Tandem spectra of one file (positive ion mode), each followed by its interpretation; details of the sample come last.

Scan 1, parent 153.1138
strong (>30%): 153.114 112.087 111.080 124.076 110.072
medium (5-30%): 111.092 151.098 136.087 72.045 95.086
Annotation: Composition C7H13N4+; not identified further. (p = 0.97). It comes off at 12.2 min.
Assigned peaks: 110.072 C5H8N3+ (C2H5N lost) | 111.092 C6H11N2+ (CH2N2 lost) | 112.087 C5H10N3+ (C2H3N lost) | 136.087 C7H10N3+ (NH3 lost) | 153.114 precursor

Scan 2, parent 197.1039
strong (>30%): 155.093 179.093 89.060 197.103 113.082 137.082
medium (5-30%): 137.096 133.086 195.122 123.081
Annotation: Ion C8H13N4O2+, likely [M+H]+ of C8H12N4O2; structure open. (p = 0.96). It comes off at 12.2 min.
Assigned peaks: 113.082 C4H9N4+ (C4H4O2 lost) | 137.082 C6H9N4+ (C2H4O2 lost) | 137.096 C7H11N3+• | 155.093 C6H11N4O+ (C2H2O lost) | 179.093 C8H11N4O+ (H2O lost) | 197.103 precursor

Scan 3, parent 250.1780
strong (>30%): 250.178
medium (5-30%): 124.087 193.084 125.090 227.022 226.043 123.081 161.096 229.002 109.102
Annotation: Composition C13H25NNaO2+; not identified further. This ion alone may not settle the call. (p = 0.97). It comes off at 12.2 min.
Assigned peaks: 109.102 C8H13+ | 123.081 C8H11O+ | 250.178 precursor

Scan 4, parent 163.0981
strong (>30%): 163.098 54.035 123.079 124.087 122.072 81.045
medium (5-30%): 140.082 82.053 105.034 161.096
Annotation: Composition C8H11N4+; not identified further. (p = 1.00). It comes off at 12.3 min.
Assigned peaks: 54.035 C3H4N+ | 81.045 C4H5N2+ (C4H6N2 lost) | 122.072 C6H8N3+ (C2H3N lost) | 123.079 C6H9N3+• | 124.087 C6H10N3+ (C2HN lost) | 163.098 precursor

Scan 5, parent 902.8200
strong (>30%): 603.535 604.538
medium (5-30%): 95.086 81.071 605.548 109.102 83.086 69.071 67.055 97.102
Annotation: Lipid: TG 54:3 (C57H104O6, [M+NH4]+). It comes off at 12.4 min.
Assigned peaks: 67.055 C5H7+ | 69.071 C5H9+ | 81.071 C6H9+ | 83.086 C6H11+ | 95.086 C7H11+ | 97.102 C7H13+ | 109.102 C8H13+ | 603.535 C39H71O4+

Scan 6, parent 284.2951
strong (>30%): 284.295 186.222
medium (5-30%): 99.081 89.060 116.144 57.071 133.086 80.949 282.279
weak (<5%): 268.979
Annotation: Ion C18H38NO+, likely [M+H]+ of C18H37NO; structure open. (p = 0.91). It comes off at 12.4 min.
Assigned peaks: 57.071 C4H9+ | 99.081 C6H11O+ | 116.144 C7H18N+ | 186.222 C12H28N+ (C6H10O lost) | 284.295 precursor

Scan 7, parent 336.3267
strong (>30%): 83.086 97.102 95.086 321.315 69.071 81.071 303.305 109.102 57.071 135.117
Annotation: Level 3: related to FA 22:1 amide, with -H2 (-2.0157 Da). 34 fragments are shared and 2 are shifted. Likely C22H41NO, observed as [M+H]+. Likely change: two fewer hydrogens (one more ring or double bond). It comes off at 12.5 min.
Assigned peaks: 57.071 C4H9+ | 69.071 C5H9+ | 81.071 C6H9+ | 83.086 C6H11+ | 95.086 C7H11+ | 97.102 C7H13+ | 109.102 C8H13+ | 135.117 C10H15+

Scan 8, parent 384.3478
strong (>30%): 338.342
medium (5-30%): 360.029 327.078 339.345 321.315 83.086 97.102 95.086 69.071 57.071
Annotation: Ion C23H46NO3+, likely [M+H]+ of C23H45NO3; structure open. (p = 0.93). It comes off at 12.5 min.
Assigned peaks: 57.071 C4H9+ | 69.071 C5H9+ | 83.086 C6H11+ | 95.086 C7H11+ | 97.102 C7H13+ | 321.315 C22H41O+ (CH5NO2 lost) | 338.342 C22H44NO+ (CH2O2 lost)
Candidates for C23H45NO3 [M+H]+, with the chance of each: 23-amino-23-oxotricosanoic acid, NC(=O)CCCCCCCCCCCCCCCCCCCCCC(=O)O: 15% | something else: 85%

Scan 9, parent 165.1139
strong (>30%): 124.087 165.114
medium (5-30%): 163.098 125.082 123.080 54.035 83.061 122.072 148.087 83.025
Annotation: Composition C8H13N4+; not identified further. (p = 1.00). It comes off at 12.6 min.
Assigned peaks: 54.035 C3H4N+ | 83.061 C4H7N2+ (C4H6N2 lost) | 122.072 C6H8N3+ (C2H5N lost) | 123.080 C6H9N3+• | 124.087 C6H10N3+ (C2H3N lost) | 125.082 C5H9N4+ (C3H4 lost) | 148.087 C8H10N3+ (NH3 lost) | 165.114 precursor

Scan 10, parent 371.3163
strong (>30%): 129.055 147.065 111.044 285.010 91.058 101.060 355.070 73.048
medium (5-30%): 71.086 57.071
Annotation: Composition C22H43O4+; not identified further. (p = 0.99). It comes off at 12.6 min.
Assigned peaks: 57.071 C4H9+ | 71.086 C5H11+ | 101.060 C5H9O2+ | 111.044 C6H7O2+ | 129.055 C6H9O3+ | 147.065 C6H11O4+

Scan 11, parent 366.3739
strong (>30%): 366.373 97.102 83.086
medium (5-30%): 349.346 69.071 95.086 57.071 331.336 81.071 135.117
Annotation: Composition C24H48NO+; not identified further. Likely class: Fatty Acyls. (p = 1.00). It comes off at 12.7 min.
Assigned peaks: 57.071 C4H9+ | 69.071 C5H9+ | 81.071 C6H9+ | 83.086 C6H11+ | 95.086 C7H11+ | 97.102 C7H13+ | 135.117 C10H15+ | 331.336 C24H43+ (H2O + NH3 lost) | 366.373 precursor

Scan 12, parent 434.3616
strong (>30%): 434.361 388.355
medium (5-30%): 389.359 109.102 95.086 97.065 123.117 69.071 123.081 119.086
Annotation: Composition C25H49NNaO3+; not identified further. This ion alone may not settle the call. (p = 0.93). It comes off at 12.7 min.
Assigned peaks: 69.071 C5H9+ | 95.086 C7H11+ | 97.065 C6H9O+ | 109.102 C8H13+ | 119.086 C9H11+ | 123.081 C8H11O+ | 123.117 C9H15+ | 388.355 C24H47NNaO+ (CH2O2 lost) | 434.361 precursor

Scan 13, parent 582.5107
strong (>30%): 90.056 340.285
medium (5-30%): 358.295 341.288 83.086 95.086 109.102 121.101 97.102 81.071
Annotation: Composition C35H68NO5+; not identified further. Likely class: Carboxylic acids and derivatives. (p = 1.00). It comes off at 12.7 min.
Assigned peaks: 81.071 C6H9+ | 83.086 C6H11+ | 90.056 C3H8NO2+ | 95.086 C7H11+ | 97.102 C7H13+ | 109.102 C8H13+ | 121.101 C9H13+ | 340.285 C20H38NO3+ | 358.295 C20H40NO4+

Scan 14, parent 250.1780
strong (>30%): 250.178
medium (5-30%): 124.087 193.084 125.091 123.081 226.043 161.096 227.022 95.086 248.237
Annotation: Composition C13H25NNaO2+; not identified further. This ion alone may not settle the call. (p = 0.95). It comes off at 12.8 min.
Assigned peaks: 95.086 C7H11+ | 123.081 C8H11O+ | 250.178 precursor

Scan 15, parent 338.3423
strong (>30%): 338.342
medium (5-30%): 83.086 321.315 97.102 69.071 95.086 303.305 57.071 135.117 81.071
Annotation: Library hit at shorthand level: FA 22:1 amide | C22H43NO | [M+H]+. Double-bond position and branching are not determined. Belongs to fatty acid amide. It comes off at 12.8 min.
Assigned peaks: 57.071 C4H9+ | 69.071 C5H9+ | 81.071 C6H9+ | 83.086 C6H11+ | 95.086 C7H11+ | 97.102 C7H13+ | 135.117 C10H15+ | 303.305 C22H39+ (H2O + NH3 lost) | 321.315 C22H41O+ (NH3 lost) | 338.342 precursor

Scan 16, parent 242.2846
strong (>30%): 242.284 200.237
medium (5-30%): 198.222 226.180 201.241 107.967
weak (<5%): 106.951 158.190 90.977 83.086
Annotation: Composition C16H36N+; not identified further. Likely class: Organonitrogen compounds. (p = 0.97). It comes off at 13.0 min.
Assigned peaks: 83.086 C6H11+ | 158.190 C10H24N+ (C6H12 lost) | 198.222 C13H28N+ (C3H8 lost) | 200.237 C13H30N+ (C3H6 lost) | 242.284 precursor

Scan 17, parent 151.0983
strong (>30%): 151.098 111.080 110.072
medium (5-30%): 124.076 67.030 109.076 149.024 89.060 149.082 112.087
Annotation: Composition C7H11N4+; not identified further. (p = 0.98). It comes off at 13.0 min.
Assigned peaks: 67.030 C3H3N2+ (C4H8N2 lost) | 109.076 C6H9N2+ (CH2N2 lost) | 110.072 C5H8N3+ (C2H3N lost) | 112.087 C5H10N3+ (C2HN lost) | 151.098 precursor

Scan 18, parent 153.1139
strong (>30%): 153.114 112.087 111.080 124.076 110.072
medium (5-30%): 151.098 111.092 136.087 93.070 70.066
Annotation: Composition C7H13N4+; not identified further. (p = 0.97). It comes off at 13.0 min.
Assigned peaks: 70.066 C4H8N+ (C3H5N3 lost) | 110.072 C5H8N3+ (C2H5N lost) | 111.092 C6H11N2+ (CH2N2 lost) | 112.087 C5H10N3+ (C2H3N lost) | 136.087 C7H10N3+ (NH3 lost) | 153.114 precursor

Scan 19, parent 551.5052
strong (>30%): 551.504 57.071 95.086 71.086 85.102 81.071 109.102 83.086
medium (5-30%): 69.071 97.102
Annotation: Composition C35H67O4+; not identified further. Likely class: Glycerolipids. (p = 1.00). It comes off at 13.0 min.
Assigned peaks: 57.071 C4H9+ | 69.071 C5H9+ | 71.086 C5H11+ | 81.071 C6H9+ | 83.086 C6H11+ | 85.102 C6H13+ | 95.086 C7H11+ | 97.102 C7H13+ | 109.102 C8H13+ | 551.504 precursor

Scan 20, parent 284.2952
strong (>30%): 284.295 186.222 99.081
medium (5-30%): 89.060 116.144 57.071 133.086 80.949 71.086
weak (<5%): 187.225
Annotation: Ion C18H38NO+, likely [M+H]+ of C18H37NO; structure open. (p = 0.91). It comes off at 13.0 min.
Assigned peaks: 57.071 C4H9+ | 71.086 C5H11+ | 99.081 C6H11O+ | 116.144 C7H18N+ | 186.222 C12H28N+ (C6H10O lost) | 284.295 precursor

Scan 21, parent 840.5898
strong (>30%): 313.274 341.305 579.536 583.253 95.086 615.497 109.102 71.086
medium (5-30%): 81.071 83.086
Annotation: Level 3: SQDG 16:0_18:0 | C43H82O12S | [M+NH4]+. It comes off at 13.1 min.
Assigned peaks: 71.086 C5H11+ | 81.071 C6H9+ | 83.086 C6H11+ | 95.086 C7H11+ | 109.102 C8H13+ | 313.274 C19H37O3+ | 341.305 C21H41O3+ | 579.536 C37H71O4+

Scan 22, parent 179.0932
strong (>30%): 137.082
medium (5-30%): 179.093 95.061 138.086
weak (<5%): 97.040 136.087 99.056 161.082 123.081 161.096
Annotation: Composition C8H11N4O+; not identified further. (p = 0.96). It comes off at 13.2 min.
Assigned peaks: 95.061 C5H7N2+ (C3H4N2O lost) | 97.040 C4H5N2O+ (C4H6N2 lost) | 99.056 C4H7N2O+ (C4H4N2 lost) | 136.087 C7H10N3+ (HNCO lost) | 137.082 C6H9N4+ (C2H2O lost) | 179.093 precursor

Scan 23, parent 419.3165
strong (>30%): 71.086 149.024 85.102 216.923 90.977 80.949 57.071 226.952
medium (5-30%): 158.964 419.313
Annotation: Ion C26H43O4+, likely [M+H]+ of C26H42O4; structure open. Likely class: Benzene and substituted derivatives. (p = 0.90). It comes off at 13.2 min.
Assigned peaks: 57.071 C4H9+ | 71.086 C5H11+ | 85.102 C6H13+ | 149.024 C8H5O3+ | 419.313 precursor
Candidates for C26H42O4 [M+H]+, with the chance of each: Maxacalcitol, C=C1C(=CC=C2CCCC3(C)C2CCC3C(C)OCCC(C)(C)O)CC(O)CC1O: 25% | Diisononyl phthalate, CC(C)CCCCCCOC(=O)c1ccccc1C(=O)OCCCCCCC(C)C: 11% | Octyl decyl phthalate, CCCCCCCCCCOC(=O)c1ccccc1C(=O)OCCCCCCCC: 5% | CCCCC(C)CCCOC(=O)c1ccccc1C(=O)OCCCCCCC(C)C: 3% | Bis(3,5,5-trimethylhexyl) phthalate, CC(CCOC(=O)c1ccccc1C(=O)OCCC(C)CC(C)(C)C)CC(C)(C)C: 3% | something else: 53%

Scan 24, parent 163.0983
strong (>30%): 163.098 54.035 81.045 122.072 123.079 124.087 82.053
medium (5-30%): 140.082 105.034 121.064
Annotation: Composition C8H11N4+; not identified further. (p = 1.00). It comes off at 13.2 min.
Assigned peaks: 54.035 C3H4N+ | 81.045 C4H5N2+ (C4H6N2 lost) | 121.064 C6H7N3+• | 122.072 C6H8N3+ (C2H3N lost) | 123.079 C6H9N3+• | 124.087 C6H10N3+ (C2HN lost) | 163.098 precursor

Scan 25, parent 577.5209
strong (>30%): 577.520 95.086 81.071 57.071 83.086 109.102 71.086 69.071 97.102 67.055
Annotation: Composition C37H69O4+; not identified further. Likely class: Glycerolipids. (p = 1.00). It comes off at 13.2 min.
Assigned peaks: 57.071 C4H9+ | 67.055 C5H7+ | 69.071 C5H9+ | 71.086 C5H11+ | 81.071 C6H9+ | 83.086 C6H11+ | 95.086 C7H11+ | 97.102 C7H13+ | 109.102 C8H13+ | 577.520 precursor

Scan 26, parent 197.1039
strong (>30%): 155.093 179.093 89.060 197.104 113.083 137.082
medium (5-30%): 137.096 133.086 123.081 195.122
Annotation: Ion C8H13N4O2+, likely [M+H]+ of C8H12N4O2; structure open. (p = 0.96). It comes off at 13.3 min.
Assigned peaks: 113.083 C4H9N4+ (C4H4O2 lost) | 137.082 C6H9N4+ (C2H4O2 lost) | 137.096 C7H11N3+• | 155.093 C6H11N4O+ (C2H2O lost) | 179.093 C8H11N4O+ (H2O lost) | 197.104 precursor

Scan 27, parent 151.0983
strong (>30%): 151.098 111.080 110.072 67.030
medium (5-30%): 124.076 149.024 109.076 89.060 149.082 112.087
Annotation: Composition C7H11N4+; not identified further. (p = 0.98). It comes off at 13.4 min.
Assigned peaks: 67.030 C3H3N2+ (C4H8N2 lost) | 109.076 C6H9N2+ (CH2N2 lost) | 110.072 C5H8N3+ (C2H3N lost) | 112.087 C5H10N3+ (C2HN lost) | 151.098 precursor

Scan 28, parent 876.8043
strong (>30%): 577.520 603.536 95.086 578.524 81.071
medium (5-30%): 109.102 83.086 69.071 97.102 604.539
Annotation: Lipid: TG 52:2 (C55H102O6, [M+NH4]+). It comes off at 13.5 min.
Assigned peaks: 69.071 C5H9+ | 81.071 C6H9+ | 83.086 C6H11+ | 95.086 C7H11+ | 97.102 C7H13+ | 109.102 C8H13+ | 577.520 C37H69O4+ | 603.536 C39H71O4+

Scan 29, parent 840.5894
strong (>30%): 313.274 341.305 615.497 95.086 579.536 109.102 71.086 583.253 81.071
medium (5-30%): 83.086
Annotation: Composition C43H86NO12S+; not identified further. Likely class: Glycerolipids. (p = 0.99). It comes off at 13.5 min.
Assigned peaks: 71.086 C5H11+ | 81.071 C6H9+ | 83.086 C6H11+ | 95.086 C7H11+ | 109.102 C8H13+ | 313.274 C19H37O3+ | 341.305 C21H41O3+ | 579.536 C37H71O4+

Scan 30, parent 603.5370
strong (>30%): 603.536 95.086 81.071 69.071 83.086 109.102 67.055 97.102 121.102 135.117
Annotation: Composition C39H71O4+; not identified further. Likely class: Glycerolipids. (p = 1.00). It comes off at 13.6 min.
Assigned peaks: 67.055 C5H7+ | 69.071 C5H9+ | 81.071 C6H9+ | 83.086 C6H11+ | 95.086 C7H11+ | 97.102 C7H13+ | 109.102 C8H13+ | 121.102 C9H13+ | 135.117 C10H15+ | 603.536 precursor

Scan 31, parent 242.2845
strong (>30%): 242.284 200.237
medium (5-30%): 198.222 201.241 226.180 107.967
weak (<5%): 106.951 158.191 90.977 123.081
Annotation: Composition C16H36N+; not identified further. Likely class: Organonitrogen compounds. (p = 0.97). It comes off at 13.8 min.
Assigned peaks: 158.191 C10H24N+ (C6H12 lost) | 198.222 C13H28N+ (C3H8 lost) | 200.237 C13H30N+ (C3H6 lost) | 242.284 precursor

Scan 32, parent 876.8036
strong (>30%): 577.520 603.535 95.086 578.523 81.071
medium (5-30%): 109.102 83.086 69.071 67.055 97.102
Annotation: Level 3: TG 52:2 | C55H102O6 | [M+NH4]+. Only the total of carbons and double bonds is known. It comes off at 13.9 min.
Assigned peaks: 67.055 C5H7+ | 69.071 C5H9+ | 81.071 C6H9+ | 83.086 C6H11+ | 95.086 C7H11+ | 97.102 C7H13+ | 109.102 C8H13+ | 577.520 C37H69O4+ | 603.535 C39H71O4+

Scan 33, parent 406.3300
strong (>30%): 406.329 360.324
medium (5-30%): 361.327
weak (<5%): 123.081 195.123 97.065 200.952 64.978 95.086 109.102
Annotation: Composition C23H45NNaO3+; not identified further. This ion alone may not settle the call. (p = 0.96). It comes off at 14.3 min.
Assigned peaks: 95.086 C7H11+ | 97.065 C6H9O+ | 109.102 C8H13+ | 123.081 C8H11O+ | 360.324 C22H43NNaO+ (CH2O2 lost) | 406.329 precursor

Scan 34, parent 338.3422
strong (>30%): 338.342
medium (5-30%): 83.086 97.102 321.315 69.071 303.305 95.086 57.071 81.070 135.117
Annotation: [M+H]+ of FA 22:1 amide, C22H43NO; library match, given at the level the spectrum supports. (fatty acid amide). It comes off at 14.4 min.
Assigned peaks: 57.071 C4H9+ | 69.071 C5H9+ | 81.070 C6H9+ | 83.086 C6H11+ | 95.086 C7H11+ | 97.102 C7H13+ | 135.117 C10H15+ | 303.305 C22H39+ (H2O + NH3 lost) | 338.342 precursor

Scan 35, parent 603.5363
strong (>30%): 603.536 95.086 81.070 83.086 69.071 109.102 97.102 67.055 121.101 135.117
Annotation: Composition C39H71O4+; not identified further. Likely class: Glycerolipids. (p = 1.00). It comes off at 14.4 min.
Assigned peaks: 67.055 C5H7+ | 69.071 C5H9+ | 81.070 C6H9+ | 83.086 C6H11+ | 95.086 C7H11+ | 97.102 C7H13+ | 109.102 C8H13+ | 121.101 C9H13+ | 135.117 C10H15+ | 603.536 precursor

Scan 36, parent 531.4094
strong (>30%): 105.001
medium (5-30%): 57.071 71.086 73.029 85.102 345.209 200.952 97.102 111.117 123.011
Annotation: Level 3: C30H58O5S | [M+H]+ | C(CCC)CC(O)CCCCCCOC(=O)CCSCCC(=O)OCCCCCCCCCCCC or isomer Chain, branch and double-bond positions are not determined. (Carboxylic acids and derivatives). It comes off at 14.5 min.
Assigned peaks: 71.086 C5H11+ | 73.029 C3H5O2+ | 85.102 C6H13+ | 97.102 C7H13+ | 105.001 C3H5O2S+ | 111.117 C8H15+ | 123.011 C3H7O3S+

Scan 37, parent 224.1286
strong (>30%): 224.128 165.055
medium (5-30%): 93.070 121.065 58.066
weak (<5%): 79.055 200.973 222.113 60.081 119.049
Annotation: Composition C12H18NO3+; not identified further. (p = 1.00). It comes off at 14.5 min.
Assigned peaks: 58.066 C3H8N+ | 60.081 C3H10N+ | 79.055 C6H7+ | 93.070 C7H9+ | 119.049 C8H7O+ | 121.065 C8H9O+ | 165.055 C9H9O3+ (C3H9N lost) | 224.128 precursor

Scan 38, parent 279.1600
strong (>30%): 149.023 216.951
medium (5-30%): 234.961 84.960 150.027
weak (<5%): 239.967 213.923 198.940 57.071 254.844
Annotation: Ion C16H23O4+, likely [M+H]+ of C16H22O4; structure open. Likely class: Benzene and substituted derivatives. (p = 0.97). It comes off at 14.7 min.
Assigned peaks: 149.023 C8H5O3+
Candidates for C16H22O4 [M+H]+, with the chance of each: Dibutyl phthalate, CCCCOC(=O)c1ccccc1C(=O)OCCCC: 30% | Diisobutyl phthalate, CC(C)COC(=O)c1ccccc1C(=O)OCC(C)C: 15% | MEHP, CCCCC(CC)COC(=O)c1ccccc1C(=O)O: 3% | something else: 52%

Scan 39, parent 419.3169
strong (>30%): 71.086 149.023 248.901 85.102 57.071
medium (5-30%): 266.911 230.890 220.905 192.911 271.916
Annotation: Ion C26H43O4+, likely [M+H]+ of C26H42O4; structure open. Likely class: Benzene and substituted derivatives. (p = 0.98). It comes off at 14.9 min.
Assigned peaks: 57.071 C4H9+ | 71.086 C5H11+ | 85.102 C6H13+ | 149.023 C8H5O3+
Candidates for C26H42O4 [M+H]+, with the chance of each: Diisononyl phthalate, CC(C)CCCCCCOC(=O)c1ccccc1C(=O)OCCCCCCC(C)C: 30% | Bis(3,5,5-trimethylhexyl) phthalate, CC(CCOC(=O)c1ccccc1C(=O)OCCC(C)CC(C)(C)C)CC(C)(C)C: 7% | something else: 63%

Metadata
Instrument: Q Exactive HF-X
Method: positive mode, MS2, Q Exactive HF-X
Run type: blank
Data set: DOM Interlab-LCMS 2021 - lab 18
Tags: DOM, Interlab LCMS
